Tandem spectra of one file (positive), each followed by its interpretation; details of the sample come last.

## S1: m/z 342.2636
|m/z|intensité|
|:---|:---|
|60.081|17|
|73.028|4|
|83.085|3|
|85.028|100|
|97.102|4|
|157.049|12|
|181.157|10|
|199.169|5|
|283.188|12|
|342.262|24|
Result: The ion is C19H36NO4+. Likely class: Fatty Acyls.
Peaks: 342.262 C19H36NO4+ precursor; 199.169 C12H23O2+; 157.049 C7H9O4+; 97.102 C7H13+; 85.028 C4H5O2+; 60.081 C3H10N+

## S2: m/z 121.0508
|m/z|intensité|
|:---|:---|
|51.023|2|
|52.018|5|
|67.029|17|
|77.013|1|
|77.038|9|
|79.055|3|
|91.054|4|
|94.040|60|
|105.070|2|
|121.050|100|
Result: Level 2: Purine | C5H4N4 | [M+H]+ | n1c[nH]c2ncncc12. Compound class: Imidazopyrimidines.
Peaks: 121.050 C5H5N4+ precursor; 94.040 C4H4N3+ (HCN lost); 77.013 C4HN2+ (CH4N2 lost); 67.029 C3H3N2+ (C2H2N2 lost); 52.018 C3H2N+ (C2H3N3 lost)

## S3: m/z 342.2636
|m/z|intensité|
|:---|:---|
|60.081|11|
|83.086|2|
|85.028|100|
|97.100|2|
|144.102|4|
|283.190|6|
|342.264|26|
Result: Lipid CAR 12:1 (C19H36NO4, [M]+), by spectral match. Compound class: acylcarnitine.
Peaks: 342.264 C19H36NO4+ precursor; 144.102 C7H14NO2+; 85.028 C4H5O2+; 60.081 C3H10N+

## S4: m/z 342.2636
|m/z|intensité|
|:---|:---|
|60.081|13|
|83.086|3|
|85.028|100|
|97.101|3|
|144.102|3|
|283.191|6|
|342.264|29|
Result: Lipid: CAR 12:1 (C19H35NO4, [M+H]+).
Peaks: 342.264 C19H36NO4+ precursor; 283.191 C16H27O4+ (C3H9N lost); 85.028 C4H5O2+; 60.081 C3H10N+

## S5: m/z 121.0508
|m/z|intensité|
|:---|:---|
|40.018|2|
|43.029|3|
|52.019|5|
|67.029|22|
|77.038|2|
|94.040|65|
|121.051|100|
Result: C5H4N4, seen as [M+H]+. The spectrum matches Purine, c1ncc2nc[nH]c2n1 (MSI level 2). Compound class: Organoheterocyclic compounds / Imidazopyrimidines.
Peaks: 121.051 C5H5N4+ precursor; 94.040 C4H4N3+ (HCN lost); 67.029 C3H3N2+ (C2H2N2 lost); 52.019 C3H2N+ (C2H3N3 lost); 40.018 C2H2N+ (C3H3N3 lost)

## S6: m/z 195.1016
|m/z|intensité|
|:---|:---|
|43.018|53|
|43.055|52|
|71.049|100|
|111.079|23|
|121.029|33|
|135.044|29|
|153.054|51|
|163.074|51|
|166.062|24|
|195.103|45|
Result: The ion is C11H15O3+.
Peaks: 195.103 C11H15O3+ precursor; 166.062 C9H10O3+•; 153.054 C8H9O3+ (C3H6 lost); 135.044 C8H7O2+ (C3H8O lost); 121.029 C7H5O2+ (C4H10O lost); 71.049 C4H7O+; 43.055 C3H7+; 43.018 C2H3O+

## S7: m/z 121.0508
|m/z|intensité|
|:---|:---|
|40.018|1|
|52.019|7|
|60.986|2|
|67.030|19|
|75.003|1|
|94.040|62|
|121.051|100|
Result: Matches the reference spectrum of Purine. Formula C5H4N4, ion [M+H]+, structure c1ncc2nc[nH]c2n1. Class: Organoheterocyclic compounds / Imidazopyrimidines.
Peaks: 121.051 C5H5N4+ precursor; 94.040 C4H4N3+ (HCN lost); 67.030 C3H3N2+ (C2H2N2 lost); 52.019 C3H2N+ (C2H3N3 lost); 40.018 C2H2N+ (C3H3N3 lost)

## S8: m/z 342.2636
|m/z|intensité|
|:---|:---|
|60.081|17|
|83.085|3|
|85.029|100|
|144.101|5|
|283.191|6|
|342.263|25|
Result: Level 3: CAR 12:1 | C19H35NO4 | [M+H]+.
Peaks: 342.263 C19H36NO4+ precursor; 283.191 C16H27O4+ (C3H9N lost); 144.101 C7H14NO2+; 85.029 C4H5O2+; 60.081 C3H10N+

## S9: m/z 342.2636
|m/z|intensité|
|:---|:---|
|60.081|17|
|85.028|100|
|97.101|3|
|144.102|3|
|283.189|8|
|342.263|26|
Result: CAR 12:1, C19H35NO4, [M+H]+; acylcarnitine by its class-specific fragments. Double-bond position and branching are not determined.
Peaks: 342.263 C19H36NO4+ precursor; 283.189 C16H27O4+ (C3H9N lost); 85.028 C4H5O2+; 60.081 C3H10N+

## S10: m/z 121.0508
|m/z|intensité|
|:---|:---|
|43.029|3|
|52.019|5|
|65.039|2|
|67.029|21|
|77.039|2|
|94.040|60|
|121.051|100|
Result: Level 2: Purine | C5H4N4 | [M+H]+ | c1ncc2nc[nH]c2n1. (Imidazopyrimidines).
Peaks: 121.051 C5H5N4+ precursor; 94.040 C4H4N3+ (HCN lost); 67.029 C3H3N2+ (C2H2N2 lost); 52.019 C3H2N+ (C2H3N3 lost)

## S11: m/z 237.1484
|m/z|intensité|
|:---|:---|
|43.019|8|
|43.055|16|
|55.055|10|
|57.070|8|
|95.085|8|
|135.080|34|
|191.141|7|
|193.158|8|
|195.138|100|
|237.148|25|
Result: The ion is C14H21O3+.
Possible structures for C14H22O4 [M+H-H2O]+ (probability): CCCCCc1oc(C(O)CC(=O)O)c(C)c1C (in silico) (13%); CCCCCc1oc(CCC(=O)O)c(CO)c1C (in silico) (3%); not listed (84%)
Peaks: 237.148 C14H21O3+ precursor; 195.138 C12H19O2+ (C2H2O lost); 193.158 C13H21O+ (CO2 lost); 135.080 C9H11O+; 95.085 C7H11+; 57.070 C4H9+; 55.055 C4H7+; 43.055 C3H7+; 43.019 C2H3O+

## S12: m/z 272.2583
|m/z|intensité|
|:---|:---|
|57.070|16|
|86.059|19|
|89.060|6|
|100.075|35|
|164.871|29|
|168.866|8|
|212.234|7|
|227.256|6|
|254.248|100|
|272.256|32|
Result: The ion is C16H34NO2+.
Peaks: 272.256 C16H34NO2+ precursor; 254.248 C16H32NO+ (H2O lost); 100.075 C5H10NO+; 57.070 C4H9+

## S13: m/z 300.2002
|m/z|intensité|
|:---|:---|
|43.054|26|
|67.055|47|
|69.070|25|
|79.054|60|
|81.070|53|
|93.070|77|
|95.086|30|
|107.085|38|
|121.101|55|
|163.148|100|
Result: The ion is C16H30NO2S+.
Peaks: 163.148 C12H19+; 121.101 C9H13+; 107.085 C8H11+; 95.086 C7H11+; 93.070 C7H9+; 81.070 C6H9+; 79.054 C6H7+; 69.070 C5H9+; 67.055 C5H7+; 43.054 C3H7+

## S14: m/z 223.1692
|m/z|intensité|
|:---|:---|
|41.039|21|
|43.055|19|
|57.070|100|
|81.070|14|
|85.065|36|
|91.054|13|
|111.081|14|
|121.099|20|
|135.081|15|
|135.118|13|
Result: The ion is C14H23O2+.
Peaks: 135.118 C10H15+ (C4H8O2 lost); 111.081 C7H11O+; 91.054 C7H7+; 85.065 C5H9O+; 81.070 C6H9+; 57.070 C4H9+; 43.055 C3H7+; 41.039 C3H5+

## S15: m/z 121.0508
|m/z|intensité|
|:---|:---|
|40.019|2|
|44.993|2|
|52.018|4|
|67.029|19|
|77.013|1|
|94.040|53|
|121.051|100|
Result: [M+H]+ of Purine (C5H4N4); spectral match. c1ncc2nc[nH]c2n1. Class: Imidazopyrimidines.
Peaks: 121.051 C5H5N4+ precursor; 94.040 C4H4N3+ (HCN lost); 77.013 C4HN2+ (CH4N2 lost); 67.029 C3H3N2+ (C2H2N2 lost); 52.018 C3H2N+ (C2H3N3 lost)

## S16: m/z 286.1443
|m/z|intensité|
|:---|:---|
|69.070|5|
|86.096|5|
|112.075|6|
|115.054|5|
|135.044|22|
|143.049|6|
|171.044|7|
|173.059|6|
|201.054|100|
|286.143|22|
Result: [M+H]+, C17H19NO3, O=C(C=CC=Cc1ccc2c(c1)OCO2)N1CCCCC1, Piperine [level 2]. Compound class: Alkaloids and derivatives.
Peaks: 286.143 C17H20NO3+ precursor; 201.054 C12H9O3+ (*C(=O)C=CC=Cc1ccc2c(c1)OCO2); 173.059 C11H9O2+ (*C=CC=Cc1ccc2c(c1)OCO2); 171.044 C11H7O2+; 143.049 C10H7O+; 135.044 C8H7O2+; 115.054 C9H7+; 112.075 C6H10NO+ (*C(=O)N1CCCCC1); 86.096 C5H12N+ (*N1CCCCC1); 69.070 C5H9+

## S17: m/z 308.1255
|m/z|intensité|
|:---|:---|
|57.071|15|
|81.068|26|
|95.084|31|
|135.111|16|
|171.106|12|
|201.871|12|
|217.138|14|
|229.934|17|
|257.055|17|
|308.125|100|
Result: No confident match or formula.

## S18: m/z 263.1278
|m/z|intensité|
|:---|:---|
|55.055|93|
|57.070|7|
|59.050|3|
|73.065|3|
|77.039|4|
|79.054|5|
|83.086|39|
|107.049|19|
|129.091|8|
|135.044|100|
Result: The ion is C15H19O4+.
Peaks: 135.044 C8H7O2+; 129.091 C7H13O2+; 107.049 C7H7O+; 83.086 C6H11+; 79.054 C6H7+; 57.070 C4H9+; 55.055 C4H7+

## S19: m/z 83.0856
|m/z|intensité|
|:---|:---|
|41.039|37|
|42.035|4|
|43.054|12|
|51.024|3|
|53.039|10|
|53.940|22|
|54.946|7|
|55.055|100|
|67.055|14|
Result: The ion is C6H11+.
Peaks: 55.055 C4H7+ (C2H4 lost); 53.039 C4H5+ (C2H6 lost); 43.054 C3H7+ (C3H4 lost); 41.039 C3H5+ (C3H6 lost)

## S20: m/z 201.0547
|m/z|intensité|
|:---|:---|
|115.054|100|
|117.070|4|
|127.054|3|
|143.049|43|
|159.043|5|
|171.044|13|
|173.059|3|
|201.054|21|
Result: The ion is C12H9O3+. Likely class: Benzodioxoles.
Peaks: 201.054 C12H9O3+ precursor; 171.044 C11H7O2+ (CH2O lost); 159.043 C10H7O2+ (C2H2O lost); 143.049 C10H7O+ (C2H2O2 lost); 115.054 C9H7+ (C3H2O3 lost)

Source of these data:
Sample origin: Homo sapiens
Instrument: 6545 Q-TOF LC/MS
Study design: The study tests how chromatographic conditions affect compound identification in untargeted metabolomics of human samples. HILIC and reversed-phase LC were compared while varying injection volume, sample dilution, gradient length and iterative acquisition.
This injection: dose: 05 uL injection
Study: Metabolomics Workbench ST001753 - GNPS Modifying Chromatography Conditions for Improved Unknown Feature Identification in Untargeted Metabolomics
Tags: GNPS
